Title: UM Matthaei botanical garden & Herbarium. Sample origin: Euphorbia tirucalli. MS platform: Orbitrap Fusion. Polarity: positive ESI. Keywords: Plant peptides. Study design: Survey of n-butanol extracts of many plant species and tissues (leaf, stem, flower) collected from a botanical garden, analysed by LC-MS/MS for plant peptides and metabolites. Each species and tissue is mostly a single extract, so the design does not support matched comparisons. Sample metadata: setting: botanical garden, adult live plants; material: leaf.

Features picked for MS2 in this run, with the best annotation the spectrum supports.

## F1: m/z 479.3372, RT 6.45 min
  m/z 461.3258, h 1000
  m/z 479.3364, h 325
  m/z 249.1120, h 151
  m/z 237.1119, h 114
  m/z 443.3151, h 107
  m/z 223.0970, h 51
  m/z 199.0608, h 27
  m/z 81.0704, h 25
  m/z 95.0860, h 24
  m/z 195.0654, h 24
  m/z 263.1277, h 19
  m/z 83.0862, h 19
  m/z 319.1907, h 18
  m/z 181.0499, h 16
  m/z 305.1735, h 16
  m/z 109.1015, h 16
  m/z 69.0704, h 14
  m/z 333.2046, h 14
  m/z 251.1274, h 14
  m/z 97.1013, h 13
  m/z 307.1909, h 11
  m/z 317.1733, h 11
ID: Composition C28H47O6+; not identified further.
Annotated peaks: 479.3364 C28H47O6+ precursor; 461.3258 C28H45O5+ (loss of H2O); 443.3151 C28H43O4+ (loss of 2 H2O); 249.1120 C14H17O4+; 237.1119 C13H17O4+; 223.0970 C12H15O4+

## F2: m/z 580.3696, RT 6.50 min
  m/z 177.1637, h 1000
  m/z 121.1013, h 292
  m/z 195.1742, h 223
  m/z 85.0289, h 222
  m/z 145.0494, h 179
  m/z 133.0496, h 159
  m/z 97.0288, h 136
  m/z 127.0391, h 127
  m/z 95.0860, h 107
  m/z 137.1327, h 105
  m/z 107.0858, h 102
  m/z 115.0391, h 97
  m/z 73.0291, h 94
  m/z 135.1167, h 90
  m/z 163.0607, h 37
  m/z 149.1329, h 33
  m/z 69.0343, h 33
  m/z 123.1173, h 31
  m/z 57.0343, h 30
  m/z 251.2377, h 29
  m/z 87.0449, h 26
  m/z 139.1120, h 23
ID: Likely formula C28H50O11 ([M+NH4]+, ion C28H54NO11+). Likely class: Prenol lipids.
Annotated peaks: 195.1742 C13H23O+; 177.1637 C13H21+; 145.0494 C6H9O4+; 137.1327 C10H17+; 135.1167 C10H15+; 133.0496 C5H9O4+; 121.1013 C9H13+; 115.0391 C5H7O3+; 107.0858 C8H11+; 97.0288 C5H5O2+; 95.0860 C7H11+; 85.0289 C4H5O2+; 73.0291 C3H5O2+

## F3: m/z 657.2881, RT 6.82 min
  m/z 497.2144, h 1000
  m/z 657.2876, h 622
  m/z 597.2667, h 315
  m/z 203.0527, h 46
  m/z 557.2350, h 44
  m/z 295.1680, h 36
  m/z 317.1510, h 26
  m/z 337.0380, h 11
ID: Likely formula C33H46O12 ([M+Na]+, ion C33H46NaO12+).
Annotated peaks: 657.2876 C33H46NaO12+ precursor; 597.2667 C31H42NaO10+ (loss of C2H4O2); 557.2350 C28H38NaO10+; 497.2144 C26H34NaO8+; 203.0527 C6H12NaO6+

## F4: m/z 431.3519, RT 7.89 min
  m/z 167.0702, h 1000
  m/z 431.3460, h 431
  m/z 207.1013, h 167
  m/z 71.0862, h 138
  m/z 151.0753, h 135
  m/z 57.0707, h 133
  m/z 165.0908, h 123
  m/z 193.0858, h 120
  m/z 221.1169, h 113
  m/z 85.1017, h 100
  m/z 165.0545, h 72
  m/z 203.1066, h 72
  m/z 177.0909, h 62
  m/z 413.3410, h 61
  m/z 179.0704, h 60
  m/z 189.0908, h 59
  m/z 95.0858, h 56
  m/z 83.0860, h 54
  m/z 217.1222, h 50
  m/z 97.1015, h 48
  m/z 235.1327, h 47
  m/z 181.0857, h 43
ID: Composition C28H47O3+; not identified further. Likely class: Prenol lipids.
Annotated peaks: 413.3410 C28H45O2+ (loss of H2O); 235.1327 C14H19O3+; 221.1169 C13H17O3+; 217.1222 C14H17O2+; 207.1013 C12H15O3+; 203.1066 C13H15O2+; 193.0858 C11H13O3+; 189.0908 C12H13O2+; 181.0857 C10H13O3+; 179.0704 C10H11O3+; 177.0909 C11H13O2+; 167.0702 C9H11O3+; 165.0908 C10H13O2+; 165.0545 C9H9O3+; 151.0753 C9H11O2+; 97.1015 C7H13+; 95.0858 C7H11+; 85.1017 C6H13+; 83.0860 C6H11+; 71.0862 C5H11+; 57.0707 C4H9+
